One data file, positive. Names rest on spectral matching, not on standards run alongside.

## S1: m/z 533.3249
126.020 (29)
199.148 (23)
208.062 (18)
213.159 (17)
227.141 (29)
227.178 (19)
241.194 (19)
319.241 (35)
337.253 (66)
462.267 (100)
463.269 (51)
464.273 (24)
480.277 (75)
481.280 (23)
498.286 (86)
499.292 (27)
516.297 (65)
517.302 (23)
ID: Tentative: Taurocholic acid (C26H45NO7S, [M+NH4]+), CC(CCC(=O)NCCS(=O)(=O)O)C1CCC2C3C(O)CC4CC(O)CCC4(C)C3CC(O)C12C, or a close isomer. Elutes at 348 s.
Peak formulas, by exact mass: 516.297 C26H46NO7S+ loss of NH3 | 498.286 C26H44NO6S+ loss of H2O + NH3 | 480.277 C26H42NO5S+ loss of 2 H2O + NH3 | 462.267 C26H40NO4S+ loss of H9NO3 | 241.194 C18H25+ | 227.178 C17H23+ | 213.159 C11H21N2O2+ | 208.062 C13H8N2O+• | 199.148 C15H19+

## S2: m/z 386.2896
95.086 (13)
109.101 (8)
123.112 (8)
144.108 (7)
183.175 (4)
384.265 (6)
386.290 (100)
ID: The ion is C21H40NO5+. Estimated probability 0.97. Elutes at 413 s.
Structure candidates for C21H36O5 [M+NH4]+, most likely first: COC(=O)C(C)C1CCC(C)(CCC2=C(C)C(OC)CCC2(C)C)OO1 0.11 | something else 0.89
Peak formulas, by exact mass: 386.290 C21H40NO5+ (precursor) | 183.175 C12H23O+ | 109.101 C8H13+ | 95.086 C7H11+

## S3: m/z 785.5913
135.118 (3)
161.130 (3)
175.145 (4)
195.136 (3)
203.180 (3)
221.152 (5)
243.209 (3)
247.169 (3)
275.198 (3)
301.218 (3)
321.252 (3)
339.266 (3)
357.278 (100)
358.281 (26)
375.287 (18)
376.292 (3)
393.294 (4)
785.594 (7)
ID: [2M+H]+, C24H40O4, CC(CCC(=O)O)C1CCC2C3CCC4CC(O)CCC4(C)C3CC(O)C12C, Deoxycholic acid [level 2] Ambiguous: CC(CCC(=O)O)C1CCC2C3CCC4CC(O)CC(O)C4(C)C3CCC12C fits too. Elutes at 451 s.
Peak formulas, by exact mass: 785.594 C48H81O8+ (precursor) | 375.287 C24H39O3+ | 357.278 C24H37O2+ | 339.266 C24H35O+ | 247.169 C16H23O2+ | 243.209 C18H27+ | 203.180 C15H23+

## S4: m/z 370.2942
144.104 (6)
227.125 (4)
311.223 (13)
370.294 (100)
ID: The ion is C21H40NO4+. Estimated probability 0.91. Elutes at 452 s.
Peak formulas, by exact mass: 370.294 C21H40NO4+ (precursor) | 311.223 C18H31O4+ loss of C3H9N

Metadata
Species: Homo sapiens
Mass spectrometer: maXis
Study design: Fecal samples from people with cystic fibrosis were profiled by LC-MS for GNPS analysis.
Material: feces
Clinical group: cystic fibrosis
Dataset: CF Fecal study
